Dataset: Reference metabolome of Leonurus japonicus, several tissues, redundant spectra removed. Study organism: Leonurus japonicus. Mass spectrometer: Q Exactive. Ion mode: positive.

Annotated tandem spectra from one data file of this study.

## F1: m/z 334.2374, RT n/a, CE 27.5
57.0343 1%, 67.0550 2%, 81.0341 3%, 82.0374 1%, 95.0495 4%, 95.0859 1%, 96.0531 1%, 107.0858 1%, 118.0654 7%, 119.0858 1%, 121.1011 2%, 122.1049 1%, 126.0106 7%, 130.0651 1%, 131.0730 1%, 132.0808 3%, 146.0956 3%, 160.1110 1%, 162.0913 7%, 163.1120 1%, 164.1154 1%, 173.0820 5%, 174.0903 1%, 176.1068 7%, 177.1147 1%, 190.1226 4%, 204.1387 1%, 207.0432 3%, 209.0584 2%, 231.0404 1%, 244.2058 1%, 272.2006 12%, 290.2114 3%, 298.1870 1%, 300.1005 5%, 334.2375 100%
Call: C20H32NO3+; most likely C20H31NO3 as [M+H]+. No structure assigned.
Peaks: 57.0343 = C3H5O+; 67.0550 = C5H7+; 81.0341 = C5H5O+; 95.0495 = C6H7O+; 95.0859 = C7H11+; 107.0858 = C8H11+; 118.0654 = C8H8N+; 119.0858 = C9H11+; 121.1011 = C9H13+; 130.0651 = C9H8N+; 131.0730 = C9H9N+•; 132.0808 = C9H10N+; 162.0913 = C10H12NO+ (C10H20O2 lost); 163.1120 = C11H15O+ (C9H17NO2 lost); 176.1068 = C11H14NO+ (C9H18O2 lost); 190.1226 = C12H16NO+ (C8H16O2 lost); 204.1387 = C13H18NO+ (C7H14O2 lost); 244.2058 = C17H26N+ (C3H6O3 lost); 272.2006 = C18H26NO+ (C2H6O2 lost); 290.2114 = C18H28NO2+ (C2H4O lost); 334.2375 = C20H32NO3+ precursor

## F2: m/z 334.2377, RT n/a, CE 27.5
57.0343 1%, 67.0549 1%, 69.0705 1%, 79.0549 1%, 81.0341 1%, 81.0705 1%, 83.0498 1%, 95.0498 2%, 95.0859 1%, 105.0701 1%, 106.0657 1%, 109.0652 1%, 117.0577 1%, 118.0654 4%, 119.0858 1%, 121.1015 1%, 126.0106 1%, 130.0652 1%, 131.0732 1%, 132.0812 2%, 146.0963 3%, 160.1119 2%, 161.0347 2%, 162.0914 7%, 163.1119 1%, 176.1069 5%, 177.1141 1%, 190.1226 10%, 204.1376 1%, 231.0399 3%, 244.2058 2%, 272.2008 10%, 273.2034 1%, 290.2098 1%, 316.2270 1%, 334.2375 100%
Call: C20H32NO3+; most likely C20H31NO3 as [M+H]+. No structure assigned.
Peaks: 57.0343 = C3H5O+; 67.0549 = C5H7+; 69.0705 = C5H9+; 79.0549 = C6H7+; 81.0341 = C5H5O+; 81.0705 = C6H9+; 83.0498 = C5H7O+; 95.0498 = C6H7O+; 95.0859 = C7H11+; 105.0701 = C8H9+; 106.0657 = C7H8N+; 109.0652 = C7H9O+; 118.0654 = C8H8N+; 119.0858 = C9H11+; 121.1015 = C9H13+; 130.0652 = C9H8N+; 131.0732 = C9H9N+•; 132.0812 = C9H10N+; 146.0963 = C10H12N+ (C10H20O3 lost); 160.1119 = C11H14N+ (C9H18O3 lost); 162.0914 = C10H12NO+ (C10H20O2 lost); 163.1119 = C11H15O+ (C9H17NO2 lost); 176.1069 = C11H14NO+ (C9H18O2 lost); 190.1226 = C12H16NO+ (C8H16O2 lost); 244.2058 = C17H26N+ (C3H6O3 lost); 272.2008 = C18H26NO+ (C2H6O2 lost); 316.2270 = C20H30NO2+ (H2O lost); 334.2375 = C20H32NO3+ precursor

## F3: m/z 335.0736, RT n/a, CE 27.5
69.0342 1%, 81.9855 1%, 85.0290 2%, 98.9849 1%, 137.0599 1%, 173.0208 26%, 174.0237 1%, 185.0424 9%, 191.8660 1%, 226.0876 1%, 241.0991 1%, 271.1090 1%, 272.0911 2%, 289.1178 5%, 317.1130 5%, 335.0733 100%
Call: C14H16NaO8+; most likely C14H16O8 as [M+Na]+. No structure assigned.
Peaks: 69.0342 = C4H5O+; 85.0290 = C4H5O2+; 137.0599 = C8H9O2+ (C6H7NaO6 lost); 173.0208 = C8H6NaO3+ (C6H10O5 lost); 185.0424 = C6H10NaO5+ (C8H6O3 lost); 335.0733 = C14H16NaO8+ precursor

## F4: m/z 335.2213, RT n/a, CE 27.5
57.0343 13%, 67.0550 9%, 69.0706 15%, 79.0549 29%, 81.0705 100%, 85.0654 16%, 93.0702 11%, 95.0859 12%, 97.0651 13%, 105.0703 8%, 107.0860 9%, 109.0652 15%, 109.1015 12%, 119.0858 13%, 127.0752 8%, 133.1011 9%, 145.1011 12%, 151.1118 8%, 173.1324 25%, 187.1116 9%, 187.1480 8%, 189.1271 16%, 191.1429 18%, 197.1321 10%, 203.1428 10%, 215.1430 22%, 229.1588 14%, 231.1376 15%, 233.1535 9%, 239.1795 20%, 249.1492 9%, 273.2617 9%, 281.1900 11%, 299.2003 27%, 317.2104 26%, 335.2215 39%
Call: The ion is C20H31O4+.
Peaks: 57.0343 = C3H5O+; 67.0550 = C5H7+; 69.0706 = C5H9+; 79.0549 = C6H7+; 81.0705 = C6H9+; 85.0654 = C5H9O+; 93.0702 = C7H9+; 95.0859 = C7H11+; 97.0651 = C6H9O+; 105.0703 = C8H9+; 107.0860 = C8H11+; 109.0652 = C7H9O+; 109.1015 = C8H13+; 119.0858 = C9H11+; 127.0752 = C7H11O2+; 133.1011 = C10H13+; 145.1011 = C11H13+ (C9H18O4 lost); 151.1118 = C10H15O+ (C10H16O3 lost); 173.1324 = C13H17+ (C7H14O4 lost); 187.1116 = C13H15O+ (C7H16O3 lost); 187.1480 = C14H19+ (C6H12O4 lost); 189.1271 = C13H17O+ (C7H14O3 lost); 191.1429 = C13H19O+ (C7H12O3 lost); 203.1428 = C14H19O+ (C6H12O3 lost); 215.1430 = C15H19O+ (C5H12O3 lost); 229.1588 = C16H21O+ (C4H10O3 lost); 231.1376 = C15H19O2+ (C5H12O2 lost); 233.1535 = C15H21O2+ (C5H10O2 lost); 239.1795 = C18H23+ (C2H8O4 lost); 249.1492 = C15H21O3+ (C5H10O lost); 281.1900 = C20H25O+ (3 H2O lost); 299.2003 = C20H27O2+ (2 H2O lost); 335.2215 = C20H31O4+ precursor

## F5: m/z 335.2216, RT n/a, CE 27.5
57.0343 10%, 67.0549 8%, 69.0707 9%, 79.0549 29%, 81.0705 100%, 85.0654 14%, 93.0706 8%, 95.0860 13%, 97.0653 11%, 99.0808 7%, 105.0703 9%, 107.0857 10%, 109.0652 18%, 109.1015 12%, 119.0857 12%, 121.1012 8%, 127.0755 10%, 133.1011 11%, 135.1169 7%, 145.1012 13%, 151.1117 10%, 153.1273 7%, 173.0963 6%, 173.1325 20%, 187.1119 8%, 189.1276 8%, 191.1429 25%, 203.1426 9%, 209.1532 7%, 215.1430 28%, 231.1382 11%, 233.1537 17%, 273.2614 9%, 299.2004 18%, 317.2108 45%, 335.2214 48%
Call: The ion is C20H31O4+.
Peaks: 57.0343 = C3H5O+; 67.0549 = C5H7+; 69.0707 = C5H9+; 79.0549 = C6H7+; 81.0705 = C6H9+; 85.0654 = C5H9O+; 93.0706 = C7H9+; 95.0860 = C7H11+; 97.0653 = C6H9O+; 99.0808 = C6H11O+; 105.0703 = C8H9+; 107.0857 = C8H11+; 109.0652 = C7H9O+; 109.1015 = C8H13+; 119.0857 = C9H11+; 121.1012 = C9H13+; 127.0755 = C7H11O2+; 133.1011 = C10H13+; 135.1169 = C10H15+; 145.1012 = C11H13+ (C9H18O4 lost); 151.1117 = C10H15O+ (C10H16O3 lost); 153.1273 = C10H17O+ (C10H14O3 lost); 173.0963 = C12H13O+ (C8H18O3 lost); 173.1325 = C13H17+ (C7H14O4 lost); 187.1119 = C13H15O+ (C7H16O3 lost); 189.1276 = C13H17O+ (C7H14O3 lost); 191.1429 = C13H19O+ (C7H12O3 lost); 203.1426 = C14H19O+ (C6H12O3 lost); 209.1532 = C13H21O2+ (C7H10O2 lost); 215.1430 = C15H19O+ (C5H12O3 lost); 231.1382 = C15H19O2+ (C5H12O2 lost); 233.1537 = C15H21O2+ (C5H10O2 lost); 299.2004 = C20H27O2+ (2 H2O lost); 317.2108 = C20H29O3+ (H2O lost); 335.2214 = C20H31O4+ precursor
